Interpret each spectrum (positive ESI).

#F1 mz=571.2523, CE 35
70.066  100 "C4H8N+"
72.081  9 "C4H10N+"
86.061  9 "C4H8NO+"
127.087  77 "C6H11N2O+"
155.082  47 "C7H11N2O2+"
171.077  14 "C7H11N2O3+"
187.108  18 "C8H15N2O3+"
215.139  12 "C10H19N2O3+"
229.119  12 "C10H17N2O4+"
230.113  18
247.111  35
268.129  9
325.150  9
417.180  13
C24H39N6O8S+; most likely C24H38N6O8S as [M+H]+. No structure assigned. Estimated probability 0.94. Observed at 4.2 min.
Possible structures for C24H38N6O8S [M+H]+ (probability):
- CSCCC(NC(=O)C1CCCN1C(=O)CNC(=O)C1CC(O)CN1C(=O)C1CCCN1C(=O)CN)C(=O)O (in silico): 0.17
- not listed: 0.83

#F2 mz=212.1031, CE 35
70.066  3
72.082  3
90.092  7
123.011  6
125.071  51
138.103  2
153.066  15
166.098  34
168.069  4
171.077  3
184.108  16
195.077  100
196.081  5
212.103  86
No annotation. Observed at 4.3 min.

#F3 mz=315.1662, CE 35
70.066  100 "C4H8N+"
84.045  8 "C4H6NO+"
86.097  18 "C5H12N+"
127.087  11 "C6H11N2O+"
130.066  15 "C9H8N+"
141.102  18 "C7H13N2O+"
155.082  13 "C7H11N2O2+"
169.097  19 "C8H13N2O2+"
181.098  10 "C9H13N2O2+"
185.056  11 "C7H9N2O4+"
187.108  79 "C8H15N2O3+"
188.071  8 "C11H10NO2+"
244.129  14
270.124  10
C13H23N4O5+; most likely C13H22N4O5 as [M+H]+. No structure assigned. Estimated probability 0.93. Observed at 4.3 min.
Possible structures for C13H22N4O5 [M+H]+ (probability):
- CC(NC(=O)C1CCCN1C(=O)C(C)NC(=O)CN)C(=O)O: 0.09
- CC(N)C(=O)NCC(=O)N1CCCC1C(=O)NC(C)C(=O)O (in silico): 0.03
- not listed: 0.88

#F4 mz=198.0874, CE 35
70.066  8
83.061  4
95.061  4 "C5H7N2+"
110.072  100 "C5H8N3+ (C3H4O3 lost)"
125.071  8
127.087  6
152.082  51 "C7H10N3O+ (CH2O2 lost)"
153.102  7
156.077  47 "C6H10N3O2+ (C2H2O lost)"
163.087  8
180.077  12 "C8H10N3O2+ (H2O lost)"
181.061  6
181.097  11
198.087  37 "C8H12N3O3+ precursor"
C8H11N3O3, [M+H]+: N-Acetylhistidine or an isomer (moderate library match). CC(=O)NC(Cc1cnc[nH]1)C(=O)O. Belongs to Carboxylic acids and derivatives. Observed at 4.3 min.

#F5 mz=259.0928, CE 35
69.034  3
70.066  5 "C4H8N+"
84.045  40 "C4H6NO+"
84.081  3
86.097  9 "C5H12N+"
90.056  5 "C3H8NO2+"
104.108  12
120.081  11 "C8H10N+"
129.019  4
130.050  100 "C5H8NO3+"
131.054  3
147.077  13 "C5H11N2O3+"
155.081  5 "C7H11N2O2+"
169.061  5 "C7H9N2O3+ (C3H6O3 lost)"
Composition C10H15N2O6+; not identified further. Likely class: Carboxylic acids and derivatives. Estimated probability 1.00. Observed at 4.3 min.

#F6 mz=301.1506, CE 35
70.066  78 "C4H8N+"
86.097  11 "C5H12N+"
110.072  50 "C5H8N3+"
127.087  100 "C6H11N2O+"
130.066  12 "C9H8N+"
132.066  11 "C5H10NO3+"
136.076  15 "C8H10NO+"
155.082  79 "C7H11N2O2+"
166.061  12 "C7H8N3O2+"
226.119  14 "C10H16N3O3+ (C2H5NO2 lost)"
228.113  25
244.130  14 "C10H18N3O4+ (C2H3NO lost)"
273.135  12
284.104  14
C12H21N4O5+; most likely C12H20N4O5 as [M+H]+. No structure assigned. Likely class: Polypeptides. Estimated probability 0.98. Observed at 4.3 min.
Possible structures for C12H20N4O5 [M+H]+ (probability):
- CC(NC(=O)C1CCCN1C(=O)CN)C(=O)NCC(=O)O (in silico): 0.11
- not listed: 0.89

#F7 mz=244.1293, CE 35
70.066  97 "C4H8N+"
86.097  4 "C5H12N+"
116.071  6 "C5H10NO2+"
127.087  100 "C6H11N2O+"
130.050  3
141.102  4 "C7H13N2O+"
144.081  4
147.076  7 "C5H11N2O3+ (C5H7NO lost)"
155.082  40 "C7H11N2O2+ (C3H7NO2 lost)"
187.108  38 "C8H15N2O3+ (C2H3NO lost)"
198.124  4 "C9H16N3O2+ (CH2O2 lost)"
226.119  5 "C10H16N3O3+ (H2O lost)"
227.103  8 "C10H15N2O4+ (NH3 lost)"
244.129  29 "C10H18N3O4+ precursor"
Composition C10H18N3O4+; not identified further. Likely class: Polypeptides. Estimated probability 1.00. Observed at 4.3 min.

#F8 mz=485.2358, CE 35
70.066  100 "C4H8N+"
86.061  35 "C4H8NO+"
86.097  13 "C5H12N+"
110.072  11 "C5H8N3+"
127.087  20 "C6H11N2O+"
143.082  12 "C6H11N2O2+"
155.082  24 "C7H11N2O2+"
171.077  30 "C7H11N2O3+"
187.108  92 "C8H15N2O3+"
203.009  12
226.119  12 "C10H16N3O3+"
244.129  23 "C8H16N6O3+•"
260.125  38 "C10H18N3O5+"
357.177  77
C20H33N6O8+; most likely C20H32N6O8 as [M+H]+. No structure assigned. Estimated probability 0.93. Observed at 4.3 min.

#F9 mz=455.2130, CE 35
70.066  76 "C4H8N+"
84.045  11 "C4H6NO+"
86.097  4
102.055  4
110.072  19 "C5H8N3+"
118.086  3
156.077  8 "C6H10N3O2+"
169.134  7 "C9H17N2O+"
195.077  5 "C9H11N2O3+"
213.087  4
215.139  100 "C10H19N2O3+"
216.143  5
227.114  5
241.082  3
C20H31N4O8+; most likely C20H30N4O8 as [M+H]+. No structure assigned. Estimated probability 0.93. Observed at 4.3 min.
Possible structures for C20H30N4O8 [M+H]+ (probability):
- CC(C)C(NC(=O)C1CCCN1C(=O)C(CCC(=O)O)NC(=O)C1CCC(=O)N1)C(=O)O (in silico): 0.20
- not listed: 0.80

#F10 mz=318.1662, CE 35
70.066  76 "C4H8N+"
72.082  37 "C4H10N+"
86.097  100 "C5H12N+"
110.072  32 "C5H8N3+"
127.039  20 "C6H7O3+"
132.102  24 "C6H14NO2+"
143.118  17 "C7H15N2O+"
156.077  40 "C6H10N3O2+"
157.134  19 "C8H17N2O+"
159.077  25 "C6H11N2O3+"
171.113  27 "C8H15N2O2+"
186.124  15 "C8H16N3O2+"
201.124  65 "C9H17N2O3+"
256.264  29
C13H24N3O6+; most likely C13H23N3O6 as [M+H]+. No structure assigned. Estimated probability 0.99. Observed at 4.4 min.

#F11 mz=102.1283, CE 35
56.050  2
58.066  5 "C3H8N+ (C3H8 lost)"
72.082  3 "C4H10N+ (C2H6 lost)"
74.024  1
74.097  17 "C4H12N+ (C2H4 lost)"
84.045  6
95.050  1
102.128  100 "C6H16N+ precursor"
C6H16N+; most likely C6H15N as [M+H]+. No structure assigned. Likely class: Organonitrogen compounds. Estimated probability 0.93. Observed at 4.4 min.
Possible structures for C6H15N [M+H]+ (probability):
- Triethylamine, CCN(CC)CC: 0.55
- not listed: 0.45

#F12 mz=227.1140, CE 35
70.066  6 "C4H8N+"
83.061  2
84.045  5 "C4H6NO+"
110.072  100 "C5H8N3+"
111.075  2
116.071  9 "C5H10NO2+"
138.066  2
156.077  14 "C6H10N3O2+ (C3H5NO lost)"
181.098  4
181.109  5 "C8H13N4O+ (CH2O2 lost)"
182.093  6 "C8H12N3O2+ (CH3NO lost)"
209.092  3
209.104  11 "C9H13N4O2+ (H2O lost)"
227.115  15 "C9H15N4O3+ precursor"
C9H15N4O3+; most likely C9H14N4O3 as [M+H]+. No structure assigned. Likely class: Carboxylic acids and derivatives. Estimated probability 0.97. Observed at 4.4 min.
Possible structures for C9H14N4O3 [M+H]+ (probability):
- Alanylhistidine, CC(N)C(=O)NC(Cc1cnc[nH]1)C(=O)O: 0.26
- CC(NC(=O)C(N)Cc1cnc[nH]1)C(=O)O: 0.04
- Carnosine, NCCC(=O)NC(Cc1cnc[nH]1)C(=O)O: 0.03
- not listed: 0.67

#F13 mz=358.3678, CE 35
70.066  17
86.061  3
86.097  14
88.076  5
106.087  4
116.071  4
132.102  6
183.149  3
189.087  5
227.103  6
245.114  6
296.332  4 "C20H42N+ (C2H6O2 lost)"
340.359  8 "C22H46NO+ (H2O lost)"
358.368  100 "C22H48NO2+ precursor"
Tentative composition C22H48NO2+. Estimated probability 0.86. Observed at 4.4 min.

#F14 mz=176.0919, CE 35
55.055  5
70.066  11 "C4H8N+"
72.082  100 "C4H10N+"
73.085  4
74.061  5
84.045  12
85.029  4
86.061  7
112.076  94 "C6H10NO+ (CH2O2 + H2O lost)"
118.087  25 "C5H12NO2+ (C2H2O2 lost)"
129.103  26
130.087  71 "C6H12NO2+ (CH2O2 lost)"
158.081  33 "C7H12NO3+ (H2O lost)"
176.092  47 "C7H14NO4+ precursor"
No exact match. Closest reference: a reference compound, CC(O)CNC(CO)C(=O)O ([M+H]+ 164.0917), shifted by +12.0000 (+C). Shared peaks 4, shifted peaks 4. Ion C7H14NO4+, neutral C7H13NO4. The scaffold is a hypothesis. Observed at 4.4 min.

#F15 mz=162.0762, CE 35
55.055  8 "C4H7+"
56.050  11 "C3H6N+"
57.071  29 "C4H9+"
60.082  18 "C3H10N+"
74.061  73 "C3H8NO+ (C3H4O3 lost)"
89.060  34 "C4H9O2+ (C2H3NO2 lost)"
90.056  35 "C3H8NO2+ (C3H4O2 lost)"
98.061  30 "C5H8NO+ (CH2O2 + H2O lost)"
102.056  100 "C4H8NO2+ (C2H4O2 lost)"
103.040  31 "C4H7O3+ (C2H5NO lost)"
116.071  22 "C5H10NO2+ (CH2O2 lost)"
120.066  91 "C4H10NO3+ (C2H2O lost)"
126.055  9 "C6H8NO2+ (2 H2O lost)"
144.066  38 "C6H10NO3+ (H2O lost)"
C6H12NO4+; most likely C6H11NO4 as [M+H]+. No structure assigned. Likely class: Carboxylic acids and derivatives. Estimated probability 0.93. Observed at 4.5 min.
Possible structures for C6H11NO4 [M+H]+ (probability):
- N-acetyl-threonine, CC(=O)NC(C(=O)O)C(C)O: 0.21
- not listed: 0.79

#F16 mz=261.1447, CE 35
84.081  16 "C5H10N+"
86.097  100 "C5H12N+"
129.103  18 "C6H13N2O+"
130.050  14 "C5H8NO3+"
132.102  18 "C6H14NO2+"
144.081  14 "C10H10N+"
146.060  11 "C9H8NO+"
147.077  12 "C5H11N2O3+"
148.061  21 "C5H10NO4+"
159.092  16 "C10H11N2+"
170.060  18
203.082  13
216.123  14 "C10H18NO4+ (CH3NO lost)"
245.092  19
C11H21N2O5+; most likely C11H20N2O5 as [M+H]+. No structure assigned. Estimated probability 0.95. Observed at 4.5 min.
Possible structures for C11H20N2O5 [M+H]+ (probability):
- Leu-Glu, CC(C)CC(N)C(=O)NC(CCC(=O)O)C(=O)O: 0.06
- gamma-Glu-Ile, CCC(C)C(NC(=O)CCC(N)C(=O)O)C(=O)O: 0.04
- not listed: 0.90

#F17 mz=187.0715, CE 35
70.066  100 "C4H8N+"
76.040  6 "C2H6NO2+"
84.045  38 "C4H6NO+"
88.022  3
99.056  2
116.071  33 "C5H10NO2+ (C2HNO2 lost)"
128.071  2
141.066  3
141.102  2
169.061  4
187.072  6 "C7H11N2O4+ precursor"
Composition C7H11N2O4+; not identified further. Estimated probability 1.00. Observed at 4.5 min.

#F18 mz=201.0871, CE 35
62.061  25 "C2H8NO+"
84.045  17 "C4H6NO+"
84.081  4 "C5H10N+"
85.065  7 "C5H9O+"
90.056  13 "C3H8NO2+"
102.092  100 "C5H12NO+ (C3HNO3 lost)"
123.117  7
146.118  4
155.027  3
155.082  19 "C7H11N2O2+ (CH2O2 lost)"
155.118  4
156.085  2
183.077  16 "C8H11N2O3+ (H2O lost)"
201.087  5 "C8H13N2O4+ precursor"
Composition C8H13N2O4+; not identified further. Likely class: Carboxylic acids and derivatives. Estimated probability 0.95. Observed at 4.5 min.

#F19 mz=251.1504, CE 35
86.097  9 "C5H12N+"
110.072  98 "C5H8N3+"
136.076  9 "C8H10NO+"
137.046  10 "C5H5N4O+"
160.087  17 "C9H10N3+ (C3H9NO2 lost)"
166.062  26 "C7H8N3O2+ (C5H11N lost)"
178.098  9 "C9H12N3O+ (C3H7NO lost)"
178.134  26 "C10H16N3+ (C2H3NO2 lost)"
205.109  20 "C10H13N4O+ (C2H6O lost)"
223.119  11 "C10H15N4O2+ (C2H4 lost)"
223.155  19 "C11H19N4O+ (CO lost)"
233.104  11
234.124  11 "C12H16N3O2+ (NH3 lost)"
251.150  100 "C12H19N4O2+ precursor"
Composition C12H19N4O2+; not identified further. Likely class: Carboxylic acids and derivatives. Estimated probability 0.99. Observed at 4.5 min.

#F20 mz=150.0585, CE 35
56.050  75 "C3H6N+ (C2H6O2S lost)"
61.011  30 "C2H5S+ (C3H7NO2 lost)"
74.025  6 "C2H4NO2+ (C3H8S lost)"
74.061  7 "C3H8NO+ (C2H4OS lost)"
79.055  10
84.045  5 "C4H6NO+ (CH6OS lost)"
87.027  9 "C4H7S+ (CH5NO2 lost)"
102.055  28 "C4H8NO2+ (CH4S lost)"
103.055  27
104.053  100 "C4H10NS+ (CH2O2 lost)"
107.050  14
121.029  17
133.032  92 "C5H9O2S+ (NH3 lost)"
150.059  16 "C5H12NO2S+ precursor"
C5H11NO2S, seen as [M+H]+. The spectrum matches Methionine, C(CC(N)C(=O)O)SC (MSI level 2). No standard was run, so an isomer is possible. Observed at 4.5 min.

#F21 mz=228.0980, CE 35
70.066  8 "C4H8N+"
84.045  3
95.086  5 "C7H11+"
109.102  4
110.072  100 "C5H8N3+"
111.075  8
116.071  6 "C5H10NO2+"
156.077  31 "C6H10N3O2+ (C3H4O2 lost)"
175.148  3
181.109  3
182.093  15 "C8H12N3O2+ (CH2O2 lost)"
209.104  8
211.108  4
228.098  9 "C9H14N3O4+ precursor"
C9H14N3O4+; most likely C9H13N3O4 as [M+H]+. No structure assigned. Estimated probability 0.95. Observed at 4.5 min.

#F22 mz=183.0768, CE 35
84.045  56 "C4H6NO+ (C4H5NO2 lost)"
86.061  13 "C4H8NO+ (C4H3NO2 lost)"
99.056  11 "C4H7N2O+ (C4H4O2 lost)"
110.061  14 "C6H8NO+ (C2H3NO2 lost)"
110.072  38
119.050  15
127.087  17 "C6H11N2O+ (C2O2 lost)"
136.076  35
137.071  13 "C7H9N2O+ (CH2O2 lost)"
155.082  100 "C7H11N2O2+ (CO lost)"
156.077  34
165.066  12 "C8H9N2O2+ (H2O lost)"
166.050  15 "C8H8NO3+ (NH3 lost)"
183.077  40 "C8H11N2O3+ precursor"
Composition C8H11N2O3+; not identified further. Estimated probability 0.99. May be an in-source fragment of F18. Observed at 4.6 min.

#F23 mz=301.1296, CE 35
70.066  13 "C4H8N+"
82.053  4
83.061  4 "C4H7N2+"
110.072  69 "C5H8N3+"
127.087  15 "C6H11N2O+"
136.076  20 "C8H10NO+"
138.066  3
155.082  13 "C7H11N2O2+"
166.061  18 "C7H8N3O2+"
226.119  3
228.113  34 "C13H14N3O+ (C2H3NO2 lost)"
273.135  18 "C14H17N4O2+ (CO lost)"
284.103  10 "C15H14N3O3+ (NH3 lost)"
301.130  100 "C15H17N4O3+ precursor"
Composition C15H17N4O3+; not identified further. Likely class: Carboxylic acids and derivatives. Estimated probability 0.97. Observed at 4.6 min.
Possible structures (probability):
- YH dipeptide, NC(Cc1ccc(O)cc1)C(=O)NC(Cc1cnc[nH]1)C(=O)O as [M+H-H2O]+: 0.24
- histidyltyrosine, NC(Cc1cnc[nH]1)C(=O)NC(Cc1ccc(O)cc1)C(=O)O as [M+H-H2O]+: 0.05
- O=C1NC(Cc2cnc[nH]2)C(=O)NC1Cc1ccc(O)cc1 as [M+H]+ (in silico): 0.03
- not listed: 0.68

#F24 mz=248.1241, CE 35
74.061  13 "C3H8NO+"
86.061  17 "C4H8NO+"
98.061  18 "C5H8NO+"
106.087  100 "C4H12NO2+"
114.055  15 "C5H8NO2+"
131.082  25 "C5H11N2O2+"
147.077  16 "C5H11N2O3+"
159.077  18 "C6H11N2O3+ (C3H7NO2 lost)"
182.082  19
194.082  37
212.092  14
225.043  27
230.103  15
230.139  15
C9H18N3O5+; most likely C9H17N3O5 as [M+H]+. No structure assigned. Estimated probability 0.99. Observed at 4.6 min.

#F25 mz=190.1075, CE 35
70.066  7 "C4H8N+"
74.061  33 "C3H8NO+"
84.045  8 "C4H6NO+"
86.061  8 "C4H8NO+"
86.097  11 "C5H12N+"
90.056  5 "C3H8NO2+"
98.061  35 "C5H8NO+ (C3H8O3 lost)"
116.071  100 "C5H10NO2+ (C3H6O2 lost)"
120.066  9 "C4H10NO3+ (C4H6O lost)"
126.092  6 "C7H12NO+ (CH2O2 + H2O lost)"
130.050  15 "C5H8NO3+ (C3H8O lost)"
144.102  10 "C7H14NO2+ (CH2O2 lost)"
172.097  5 "C8H14NO3+ (H2O lost)"
190.108  31 "C8H16NO4+ precursor"
Composition C8H16NO4+; not identified further. Likely class: Carboxylic acids and derivatives. Estimated probability 1.00. Observed at 4.6 min.

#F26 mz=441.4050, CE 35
54.937  6
57.071  7
70.066  42 "C4H8N+"
86.061  14 "C4H8NO+"
86.097  39 "C5H12N+"
102.092  18 "C5H12NO+"
104.071  100 "C4H10NO2+"
116.071  12 "C5H10NO2+"
120.081  10 "C8H10N+"
132.102  31 "C6H14NO2+"
169.134  21 "C9H17N2O+"
197.129  8 "C10H17N2O2+"
227.104  7
241.782  7
Tentative composition C26H53N2O3+. Estimated probability 0.81. Observed at 4.6 min.

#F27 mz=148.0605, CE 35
56.939  6
57.054  5
84.045  100 "C4H6NO+ (CH2O2 + H2O lost)"
90.055  13 "C3H8NO2+ (C2H2O2 lost)"
102.056  34 "C4H8NO2+ (CH2O2 lost)"
102.092  8
103.055  15
106.050  6 "C3H8NO3+ (C2H2O lost)"
121.029  24
130.050  22 "C5H8NO3+ (H2O lost)"
148.061  5 "C5H10NO4+ precursor"
Composition C5H10NO4+; not identified further. Likely class: Carboxylic acids and derivatives. Estimated probability 1.00. Observed at 4.6 min.

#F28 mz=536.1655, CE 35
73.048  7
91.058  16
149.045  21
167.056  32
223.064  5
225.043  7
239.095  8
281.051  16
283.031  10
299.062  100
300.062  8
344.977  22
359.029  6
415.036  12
No annotation. Observed at 4.6 min.

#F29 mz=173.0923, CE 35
70.066  100 "C4H8N+"
84.045  3
86.097  8 "C5H12N+ (C2HNO3 lost)"
98.061  2
102.055  3
109.102  3
116.071  10 "C5H10NO2+ (C2H3NO lost)"
126.055  6 "C6H8NO2+ (CH5NO lost)"
126.111  2
127.087  3
128.071  3
130.050  3
145.098  3
173.092  34 "C7H13N2O3+ precursor"
Glycyl-L-proline, NCC(=O)N1CCCC1C(=O)O or a close isomer (C7H12N2O3, [M+H]+). Likely class: Carboxylic acids and derivatives. Estimated probability 0.90. Observed at 4.6 min.
Possible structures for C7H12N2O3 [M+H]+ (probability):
- Glycyl-L-proline, NCC(=O)N1CCCC1C(=O)O: 0.90
- not listed: 0.10

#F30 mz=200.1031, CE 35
70.066  3
74.097  3
84.045  18 "C4H6NO+"
84.081  2
90.056  4
110.061  4
110.072  4
127.087  4
155.082  78 "C7H11N2O2+ (CH3NO lost)"
155.118  4
156.085  3
183.077  100 "C8H11N2O3+ (NH3 lost)"
184.080  5
200.104  5 "C8H14N3O3+ precursor"
Composition C8H14N3O3+; not identified further. Likely class: Carboxylic acids and derivatives. Estimated probability 0.99. Observed at 4.7 min.
Possible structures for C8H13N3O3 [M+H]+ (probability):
- 3-[(2S,5S)-5-methyl-3,6-dioxopiperazin-2-yl]propanamide, CC1NC(=O)C(CCC(N)=O)NC1=O: 0.27
- not listed: 0.73

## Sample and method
Organism: Bacteroides thetaiotaomicron
Mass spectrometer: Thermo Q-Exactive HF
Study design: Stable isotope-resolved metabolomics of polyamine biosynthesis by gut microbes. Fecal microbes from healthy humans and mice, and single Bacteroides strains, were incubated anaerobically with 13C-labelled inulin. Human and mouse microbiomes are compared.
Method: HILIC-HRMS
Material: microbial cells
Time: 24 h
Treatment: 13C-labelled inulin tracer
Strain: ATCC 29148
Project: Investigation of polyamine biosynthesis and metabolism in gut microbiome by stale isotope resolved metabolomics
